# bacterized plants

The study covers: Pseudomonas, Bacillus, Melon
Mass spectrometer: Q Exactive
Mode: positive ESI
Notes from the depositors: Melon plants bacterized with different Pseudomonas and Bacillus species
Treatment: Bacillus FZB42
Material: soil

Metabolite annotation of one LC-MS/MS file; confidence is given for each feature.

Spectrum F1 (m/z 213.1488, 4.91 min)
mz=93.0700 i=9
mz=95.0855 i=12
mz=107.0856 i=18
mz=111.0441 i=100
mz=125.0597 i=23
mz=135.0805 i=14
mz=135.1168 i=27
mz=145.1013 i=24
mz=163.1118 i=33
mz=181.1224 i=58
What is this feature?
Ion formula C12H21O3+; adduct and structure open.
Peaks: 181.1224 = C11H17O2+ (loss of CH4O); 163.1118 = C11H15O+ (loss of CH6O2); 145.1013 = C11H13+ (loss of CH8O3); 135.1168 = C10H15+ (loss of C2H6O3); 135.0805 = C9H11O+ (loss of C3H10O2); 125.0597 = C7H9O2+ (loss of C5H12O); 111.0441 = C6H7O2+; 107.0856 = C8H11+; 95.0855 = C7H11+; 93.0700 = C7H9+

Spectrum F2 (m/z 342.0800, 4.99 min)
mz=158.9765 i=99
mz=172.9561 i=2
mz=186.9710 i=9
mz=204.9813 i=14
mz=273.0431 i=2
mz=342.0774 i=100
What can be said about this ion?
[M+H]+ of C15H17Cl2N3O2: Propiconazole, CCCC1COC(Cn2cncn2)(c2ccc(Cl)cc2Cl)O1.
Peaks: 342.0774 = C15H18Cl2N3O2+ precursor; 204.9813 = C8H7Cl2O2+; 186.9710 = C8H5Cl2O+; 158.9765 = C7H5Cl2+
Chance of each structure for C15H17Cl2N3O2 [M+H]+: Propiconazole, CCCC1COC(Cn2cncn2)(c2ccc(Cl)cc2Cl)O1 (0.95); something else (0.05)

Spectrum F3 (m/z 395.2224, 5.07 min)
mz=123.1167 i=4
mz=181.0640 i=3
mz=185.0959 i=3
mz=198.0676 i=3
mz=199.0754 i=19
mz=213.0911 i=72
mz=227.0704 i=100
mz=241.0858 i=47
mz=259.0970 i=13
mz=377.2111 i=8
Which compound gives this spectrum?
Ion formula C25H31O4+; adduct and structure open.
Peaks: 377.2111 = C25H29O3+ (loss of H2O); 259.0970 = C15H15O4+; 241.0858 = C15H13O3+; 227.0704 = C14H11O3+; 213.0911 = C14H13O2+; 199.0754 = C13H11O2+; 123.1167 = C9H15+

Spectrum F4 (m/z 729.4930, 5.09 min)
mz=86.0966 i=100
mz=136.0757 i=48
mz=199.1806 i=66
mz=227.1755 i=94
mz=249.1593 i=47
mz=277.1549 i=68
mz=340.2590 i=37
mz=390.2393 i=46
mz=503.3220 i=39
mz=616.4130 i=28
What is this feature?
Ion C39H65N6O7+, likely [M+H]+ of C39H64N6O7; structure open.
Peaks: 616.4130 = C38H54N3O4+; 390.2393 = C21H32N3O4+; 340.2590 = C18H34N3O3+; 277.1549 = C15H21N2O3+; 249.1593 = C14H21N2O2+; 227.1755 = C12H23N2O2+; 199.1806 = C11H23N2O+; 136.0757 = C8H10NO+; 86.0966 = C5H12N+

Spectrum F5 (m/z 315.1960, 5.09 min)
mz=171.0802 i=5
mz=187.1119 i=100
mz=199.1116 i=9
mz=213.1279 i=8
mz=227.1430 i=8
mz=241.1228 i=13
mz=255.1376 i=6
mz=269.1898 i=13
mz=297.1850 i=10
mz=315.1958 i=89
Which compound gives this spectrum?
Ion formula C20H27O3+; adduct and structure open.
Peaks: 315.1958 = C20H27O3+ precursor; 297.1850 = C20H25O2+ (loss of H2O); 269.1898 = C19H25O+ (loss of CH2O2); 255.1376 = C17H19O2+ (loss of C3H8O); 241.1228 = C16H17O2+ (loss of C4H10O); 227.1430 = C16H19O+ (loss of C4H8O2); 213.1279 = C15H17O+; 199.1116 = C14H15O+; 187.1119 = C13H15O+; 171.0802 = C12H11O+

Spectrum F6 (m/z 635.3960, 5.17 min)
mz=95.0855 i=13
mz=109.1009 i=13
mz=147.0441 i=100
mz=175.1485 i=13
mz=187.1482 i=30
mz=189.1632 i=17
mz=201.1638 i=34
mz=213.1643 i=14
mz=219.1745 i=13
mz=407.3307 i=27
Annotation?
Ion C39H55O7+, likely [M+H]+ of C39H54O7; structure open.
Peaks: 407.3307 = C29H43O+; 219.1745 = C15H23O+; 213.1643 = C16H21+; 201.1638 = C15H21+; 189.1632 = C14H21+; 187.1482 = C14H19+; 175.1485 = C13H19+; 147.0441 = C9H7O2+; 109.1009 = C8H13+; 95.0855 = C7H11+

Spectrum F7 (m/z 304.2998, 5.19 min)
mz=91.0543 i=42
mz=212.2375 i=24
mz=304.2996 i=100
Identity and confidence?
Ion formula C21H38N+; adduct and structure open.
Peaks: 304.2996 = C21H38N+ precursor; 212.2375 = C14H30N+ (loss of C7H8); 91.0543 = C7H7+

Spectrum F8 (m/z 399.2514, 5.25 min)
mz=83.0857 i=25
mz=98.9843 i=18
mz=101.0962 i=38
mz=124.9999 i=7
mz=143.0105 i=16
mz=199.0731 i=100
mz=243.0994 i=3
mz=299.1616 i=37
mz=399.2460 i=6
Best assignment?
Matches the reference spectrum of Tri(butoxyethyl)phosphate. Formula C18H39O7P, ion [M+H]+, structure CCCCOCCOP(=O)(OCCOCCCC)OCCOCCCC.
Peaks: 299.1616 = C12H28O6P+ (piece *OP(=O)(OCCOCCCC)OCCOCCCC); 243.0994 = C8H20O6P+; 199.0731 = C6H16O5P+; 143.0105 = C2H8O5P+; 124.9999 = C2H6O4P+; 101.0962 = C6H13O+ (piece *CCOCCCC); 98.9843 = H4O4P+; 83.0857 = C6H11+

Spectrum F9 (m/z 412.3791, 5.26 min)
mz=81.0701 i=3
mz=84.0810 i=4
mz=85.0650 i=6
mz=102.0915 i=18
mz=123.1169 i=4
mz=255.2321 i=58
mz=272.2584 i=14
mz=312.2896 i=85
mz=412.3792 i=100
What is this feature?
Ion C25H50NO3+, likely [M+H]+ of C25H49NO3; structure open. Class: Fatty Acyls.
Peaks: 412.3792 = C25H50NO3+ precursor; 312.2896 = C19H38NO2+; 272.2584 = C16H34NO2+; 255.2321 = C16H31O2+; 123.1169 = C9H15+; 102.0915 = C5H12NO+; 85.0650 = C5H9O+; 84.0810 = C5H10N+
Chance of each structure for C25H49NO3 [M+H]+: CCCCCCCCCCCCCC(=O)OCCN1C(C)(C)CC(O)CC1(C)C (in silico) (0.18); something else (0.82)

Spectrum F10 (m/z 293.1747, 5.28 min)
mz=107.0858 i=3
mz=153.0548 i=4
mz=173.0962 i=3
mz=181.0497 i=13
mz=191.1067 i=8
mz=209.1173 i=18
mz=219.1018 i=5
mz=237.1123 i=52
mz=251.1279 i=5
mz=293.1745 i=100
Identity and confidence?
Ion C17H25O4+, likely [M+H]+ of C17H24O4; structure open.
Peaks: 293.1745 = C17H25O4+ precursor; 251.1279 = C14H19O4+ (loss of C3H6); 237.1123 = C13H17O4+ (loss of C4H8); 219.1018 = C13H15O3+ (loss of C4H10O); 209.1173 = C12H17O3+ (loss of C5H8O); 191.1067 = C12H15O2+; 181.0497 = C9H9O4+; 173.0962 = C12H13O+; 153.0548 = C8H9O3+; 107.0858 = C8H11+

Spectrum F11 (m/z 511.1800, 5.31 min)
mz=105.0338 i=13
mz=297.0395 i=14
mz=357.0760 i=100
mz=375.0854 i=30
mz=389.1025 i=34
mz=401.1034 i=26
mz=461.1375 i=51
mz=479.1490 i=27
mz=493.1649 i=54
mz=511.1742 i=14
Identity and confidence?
Ion C31H27O7+, likely [M+H]+ of C31H26O7; structure open.
Peaks: 511.1742 = C31H27O7+ precursor; 493.1649 = C31H25O6+ (loss of H2O); 479.1490 = C30H23O6+ (loss of CH4O); 461.1375 = C30H21O5+ (loss of CH6O2); 401.1034 = C24H17O6+; 389.1025 = C23H17O6+; 375.0854 = C22H15O6+; 357.0760 = C22H13O5+; 297.0395 = C16H9O6+; 105.0338 = C7H5O+

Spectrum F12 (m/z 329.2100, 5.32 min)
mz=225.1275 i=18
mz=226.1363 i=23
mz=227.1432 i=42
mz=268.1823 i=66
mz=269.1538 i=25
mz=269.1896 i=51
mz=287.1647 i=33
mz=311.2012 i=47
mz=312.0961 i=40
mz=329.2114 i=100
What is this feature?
Ion formula C21H29O3+; adduct and structure open.
Peaks: 329.2114 = C21H29O3+ precursor; 311.2012 = C21H27O2+ (loss of H2O); 287.1647 = C18H23O3+ (loss of C3H6); 269.1896 = C19H25O+ (loss of C2H4O2); 269.1538 = C18H21O2+ (loss of C3H8O); 268.1823 = C19H24O+•; 227.1432 = C16H19O+; 226.1363 = C16H18O+•; 225.1275 = C16H17O+
Chance of each structure for C21H28O3 [M+H]+: CC(=O)C1(O)CCC2C3CC(C)C4=CC(=O)CCC4=C3CCC21C (0.09); CC(=O)C1(O)CCC2C3=CC=C4C=C(O)CCC4(C)C3CCC21C (0.09); something else (0.82)

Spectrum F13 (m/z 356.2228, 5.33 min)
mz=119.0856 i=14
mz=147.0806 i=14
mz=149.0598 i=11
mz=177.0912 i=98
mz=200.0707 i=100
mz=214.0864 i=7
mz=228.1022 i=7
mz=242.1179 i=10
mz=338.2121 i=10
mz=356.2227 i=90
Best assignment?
Ion formula C22H30NO3+; adduct and structure open. Class: Pyridines and derivatives.
Peaks: 356.2227 = C22H30NO3+ precursor; 338.2121 = C22H28NO2+ (loss of H2O); 242.1179 = C15H16NO2+; 228.1022 = C14H14NO2+; 214.0864 = C13H12NO2+; 200.0707 = C12H10NO2+; 177.0912 = C11H13O2+; 149.0598 = C9H9O2+; 147.0806 = C10H11O+; 119.0856 = C9H11+

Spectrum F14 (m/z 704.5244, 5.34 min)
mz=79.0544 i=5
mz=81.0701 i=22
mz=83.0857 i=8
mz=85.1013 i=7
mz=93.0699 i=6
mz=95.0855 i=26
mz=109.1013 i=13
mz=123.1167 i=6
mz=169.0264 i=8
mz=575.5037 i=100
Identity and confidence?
Ion formula C38H75NO8P+; adduct and structure open.
Peaks: 575.5037 = C37H67O4+; 169.0264 = C4H10O5P+; 123.1167 = C9H15+; 109.1013 = C8H13+; 95.0855 = C7H11+; 93.0699 = C7H9+; 85.1013 = C6H13+; 83.0857 = C6H11+; 81.0701 = C6H9+; 79.0544 = C6H7+

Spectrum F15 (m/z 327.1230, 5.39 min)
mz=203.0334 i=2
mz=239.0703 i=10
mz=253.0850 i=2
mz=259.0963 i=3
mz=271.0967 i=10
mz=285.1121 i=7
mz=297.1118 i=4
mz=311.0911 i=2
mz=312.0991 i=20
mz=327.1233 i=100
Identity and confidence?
Ion formula C19H19O5+; adduct and structure open.
Peaks: 327.1233 = C19H19O5+ precursor; 312.0991 = C18H16O5+•; 311.0911 = C18H15O5+ (loss of CH4); 297.1118 = C18H17O4+ (loss of CH2O); 285.1121 = C17H17O4+ (loss of C2H2O); 271.0967 = C16H15O4+ (loss of C3H4O); 259.0963 = C15H15O4+ (loss of C4H4O); 253.0850 = C16H13O3+ (loss of C3H6O2); 239.0703 = C15H11O3+ (loss of C4H8O2); 203.0334 = C11H7O4+

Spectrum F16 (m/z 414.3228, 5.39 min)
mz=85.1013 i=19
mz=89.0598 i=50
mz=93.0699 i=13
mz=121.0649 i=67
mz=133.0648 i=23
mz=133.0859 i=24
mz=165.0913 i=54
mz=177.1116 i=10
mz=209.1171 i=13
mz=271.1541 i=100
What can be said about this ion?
Not annotated.

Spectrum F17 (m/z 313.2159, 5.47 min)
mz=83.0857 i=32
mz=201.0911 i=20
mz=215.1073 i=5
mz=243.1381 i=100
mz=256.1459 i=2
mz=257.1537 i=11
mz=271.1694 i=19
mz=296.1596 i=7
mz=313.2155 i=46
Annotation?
Ion formula C21H29O2+; adduct and structure open.
Peaks: 313.2155 = C21H29O2+ precursor; 271.1694 = C18H23O2+ (loss of C3H6); 257.1537 = C17H21O2+ (loss of C4H8); 243.1381 = C16H19O2+ (loss of C5H10); 215.1073 = C14H15O2+ (loss of C7H14); 201.0911 = C13H13O2+; 83.0857 = C6H11+
Chance of each structure for C21H28O2 [M+H]+: COc1cc2c(OC)cc3c(c2cc1C(C)C)CCCC3(C)C (0.07); COc1cc2c3c(cc(OC)c2cc1C(C)C)C(C)(C)CCC3 (0.05); COc1c(C(C)C)cc2ccc3c(c2c1OC)CCCC3(C)C (0.05); COc1cc2c(cc1C(C)C)C(=O)C=C1C(C)(C)CCCC12C (0.03); something else (0.80)

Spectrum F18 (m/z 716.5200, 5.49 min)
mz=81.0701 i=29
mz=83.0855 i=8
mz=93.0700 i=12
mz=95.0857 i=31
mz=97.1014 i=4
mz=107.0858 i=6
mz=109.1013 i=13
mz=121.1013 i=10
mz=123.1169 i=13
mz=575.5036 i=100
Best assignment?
PE 34:2, C39H74NO8P, [M+H]+; phosphatidylethanolamine by its class-specific fragments.
Peaks: 575.5036 = C37H67O4+; 123.1169 = C9H15+; 121.1013 = C9H13+; 109.1013 = C8H13+; 107.0858 = C8H11+; 97.1014 = C7H13+; 95.0857 = C7H11+; 93.0700 = C7H9+; 83.0855 = C6H11+; 81.0701 = C6H9+

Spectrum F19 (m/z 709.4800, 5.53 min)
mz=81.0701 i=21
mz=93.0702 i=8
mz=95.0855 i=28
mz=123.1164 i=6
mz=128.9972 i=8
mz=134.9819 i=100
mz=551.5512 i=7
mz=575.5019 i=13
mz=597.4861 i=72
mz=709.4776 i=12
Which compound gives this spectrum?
Ion C38H71NaO8P+, likely [M+Na]+ of C38H71O8P; structure open.
Peaks: 709.4776 = C38H71NaO8P+ precursor; 134.9819 = CH5NaO4P+; 123.1164 = C9H15+; 95.0855 = C7H11+; 93.0702 = C7H9+; 81.0701 = C6H9+
Chance of each structure for C38H71O8P [M+Na]+: CCCCCC=CCC=CCCCCCCCC(=O)OC(COC(=O)CCCCCCCCCCCCCCC)COP(=O)(O)OC (0.30); CCCCCC=CCC=CCCCCCCCC(=O)OCC(COP(=O)(O)OC)OC(=O)CCCCCCCCCCCCCCC (in silico) (0.05); CCCCCCC=CCC=CCCCCCCCC(=O)OC(COC(=O)CCCCCCCCCCCCCC)COP(=O)(O)OC (0.04); CCCCCC=CCC=CCCCCCCCCCC(=O)OC(COC(=O)CCCCCCCCCCCCC)COP(=O)(O)OC (0.03); something else (0.58)

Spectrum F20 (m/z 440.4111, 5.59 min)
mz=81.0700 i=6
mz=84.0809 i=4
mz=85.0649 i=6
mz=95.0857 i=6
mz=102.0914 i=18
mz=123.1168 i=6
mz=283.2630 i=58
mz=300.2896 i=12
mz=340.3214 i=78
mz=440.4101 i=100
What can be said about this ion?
Ion C27H54NO3+, likely [M+H]+ of C27H53NO3; structure open.
Peaks: 440.4101 = C27H54NO3+ precursor; 340.3214 = C21H42NO2+; 300.2896 = C18H38NO2+; 283.2630 = C18H35O2+; 123.1168 = C9H15+; 102.0914 = C5H12NO+; 95.0857 = C7H11+; 85.0649 = C5H9O+; 84.0809 = C5H10N+; 81.0700 = C6H9+
Chance of each structure for C27H53NO3 [M+H]+: CCCCCCCCCCCCCCCC(=O)OCCN1C(C)(C)CC(O)CC1(C)C (in silico) (0.20); something else (0.80)

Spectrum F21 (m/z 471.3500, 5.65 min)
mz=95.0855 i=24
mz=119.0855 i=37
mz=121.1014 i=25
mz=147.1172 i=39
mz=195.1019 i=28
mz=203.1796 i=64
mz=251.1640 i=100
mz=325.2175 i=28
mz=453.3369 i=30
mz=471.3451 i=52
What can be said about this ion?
Ion formula C30H47O4+; adduct and structure open.
Peaks: 471.3451 = C30H47O4+ precursor; 453.3369 = C30H45O3+ (loss of H2O); 325.2175 = C22H29O2+; 251.1640 = C15H23O3+; 203.1796 = C15H23+; 195.1019 = C11H15O3+; 147.1172 = C11H15+; 121.1014 = C9H13+; 119.0855 = C9H11+; 95.0855 = C7H11+

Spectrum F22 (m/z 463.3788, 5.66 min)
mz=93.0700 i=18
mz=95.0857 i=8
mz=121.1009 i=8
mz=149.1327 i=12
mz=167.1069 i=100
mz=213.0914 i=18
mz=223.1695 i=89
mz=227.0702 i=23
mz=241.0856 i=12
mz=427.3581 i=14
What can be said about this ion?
Ion C29H51O4+, likely [M+H]+ of C29H50O4; structure open.
Peaks: 427.3581 = C29H47O2+ (loss of 2 H2O); 223.1695 = C14H23O2+; 167.1069 = C10H15O2+; 149.1327 = C11H17+; 121.1009 = C9H13+; 95.0857 = C7H11+; 93.0700 = C7H9+

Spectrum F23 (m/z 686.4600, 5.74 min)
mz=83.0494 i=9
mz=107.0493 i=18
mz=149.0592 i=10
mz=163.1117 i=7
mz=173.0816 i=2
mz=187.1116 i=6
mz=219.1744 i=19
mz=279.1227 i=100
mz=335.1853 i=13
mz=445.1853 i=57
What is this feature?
Ion C40H64NO8+, likely [M+NH4]+ of C40H60O8; structure open.
Peaks: 445.1853 = C24H29O8+; 335.1853 = C19H27O5+; 279.1227 = C15H19O5+; 219.1744 = C15H23O+; 187.1116 = C13H15O+; 163.1117 = C11H15O+; 149.0592 = C9H9O2+; 107.0493 = C7H7O+; 83.0494 = C5H7O+
Chance of each structure for C40H60O8 [M+NH4]+: CC(C)(C)c1cc(CCC(=O)OCC2(COC(=O)CCc3cc(C(C)(C)C)c(O)c(C(C)(C)C)c3)COCOC2)cc(C(C)(C)C)c1O (in silico) (0.19); CC(COC=O)(COC(=O)CCc1cc(C(C)(C)C)c(O)c(C(C)(C)C)c1)COC(=O)CCc1cc(C(C)(C)C)c(O)c(C(C)(C)C)c1 (0.05); something else (0.76)

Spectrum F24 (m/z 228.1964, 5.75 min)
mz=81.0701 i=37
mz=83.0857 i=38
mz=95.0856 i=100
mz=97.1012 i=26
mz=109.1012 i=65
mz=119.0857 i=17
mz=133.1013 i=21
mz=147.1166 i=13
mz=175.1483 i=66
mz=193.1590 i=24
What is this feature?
Ion formula C13H26NO2+; adduct and structure open.
Peaks: 193.1590 = C13H21O+ (loss of H2O + NH3); 175.1483 = C13H19+ (loss of 2 H2O + NH3); 147.1166 = C11H15+ (loss of C2H11NO2); 133.1013 = C10H13+ (loss of C3H13NO2); 119.0857 = C9H11+; 109.1012 = C8H13+; 97.1012 = C7H13+; 95.0856 = C7H11+; 83.0857 = C6H11+; 81.0701 = C6H9+

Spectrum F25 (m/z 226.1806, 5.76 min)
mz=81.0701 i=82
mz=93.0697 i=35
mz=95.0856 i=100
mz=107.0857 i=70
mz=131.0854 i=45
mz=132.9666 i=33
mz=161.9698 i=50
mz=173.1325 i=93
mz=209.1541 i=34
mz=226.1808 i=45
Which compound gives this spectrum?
Ion formula C13H24NO2+; adduct and structure open.
Peaks: 226.1808 = C13H24NO2+ precursor; 209.1541 = C13H21O2+ (loss of NH3); 173.1325 = C13H17+ (loss of 2 H2O + NH3); 131.0854 = C10H11+ (loss of C3H13NO2); 107.0857 = C8H11+; 95.0856 = C7H11+; 93.0697 = C7H9+; 81.0701 = C6H9+

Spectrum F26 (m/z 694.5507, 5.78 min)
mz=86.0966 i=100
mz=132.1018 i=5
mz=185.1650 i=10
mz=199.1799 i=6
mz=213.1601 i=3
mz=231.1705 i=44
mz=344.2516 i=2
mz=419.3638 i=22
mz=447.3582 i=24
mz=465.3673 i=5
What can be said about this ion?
Unknown.

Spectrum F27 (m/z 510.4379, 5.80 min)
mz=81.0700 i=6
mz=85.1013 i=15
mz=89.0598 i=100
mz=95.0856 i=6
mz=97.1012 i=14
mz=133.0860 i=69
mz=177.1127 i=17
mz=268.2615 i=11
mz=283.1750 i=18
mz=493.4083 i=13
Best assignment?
Ion C27H60NO7+, likely [M+NH4]+ of C27H56O7; structure open. Class: Organooxygen compounds.
Peaks: 493.4083 = C27H57O7+ (loss of NH3); 283.1750 = C12H27O7+; 97.1012 = C7H13+; 95.0856 = C7H11+; 85.1013 = C6H13+; 81.0700 = C6H9+
Chance of each structure for C27H56O7 [M+NH4]+: CCCCCCCCCCCCCCCOCCOCCOCCOCCOCCOCCO (0.50); something else (0.50)

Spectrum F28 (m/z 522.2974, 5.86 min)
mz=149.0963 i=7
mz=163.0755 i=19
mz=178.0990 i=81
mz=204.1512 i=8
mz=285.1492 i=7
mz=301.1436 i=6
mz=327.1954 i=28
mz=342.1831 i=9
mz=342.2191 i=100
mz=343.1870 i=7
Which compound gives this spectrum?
Unknown.

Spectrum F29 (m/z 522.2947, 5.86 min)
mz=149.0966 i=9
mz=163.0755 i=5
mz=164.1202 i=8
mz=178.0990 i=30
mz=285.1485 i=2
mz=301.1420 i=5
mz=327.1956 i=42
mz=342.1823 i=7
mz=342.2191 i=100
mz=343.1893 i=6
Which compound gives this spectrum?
Unassigned.

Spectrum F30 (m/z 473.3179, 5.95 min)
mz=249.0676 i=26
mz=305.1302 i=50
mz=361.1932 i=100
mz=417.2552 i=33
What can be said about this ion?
Ion C29H46O3P+, likely [M+H]+ of C29H45O3P; structure open.
Peaks: 417.2552 = C25H38O3P+ (loss of C4H8); 361.1932 = C21H30O3P+; 305.1302 = C17H22O3P+; 249.0676 = C13H14O3P+
Chance of each structure for C29H45O3P [M+H]+: CC(C)(C)c1ccc(OP(C)(=O)Oc2ccc(C(C)(C)C)cc2C(C)(C)C)c(C(C)(C)C)c1 (0.25); bis(2,4-ditert-butylphenyl) methyl phosphite, COP(Oc1ccc(C(C)(C)C)cc1C(C)(C)C)Oc1ccc(C(C)(C)C)cc1C(C)(C)C (0.14); Cc1cc(C(C)(C)C)c(OP(O)Oc2ccc(C(C)(C)C)cc2C(C)(C)C)c(C(C)(C)C)c1 (0.11); something else (0.50)
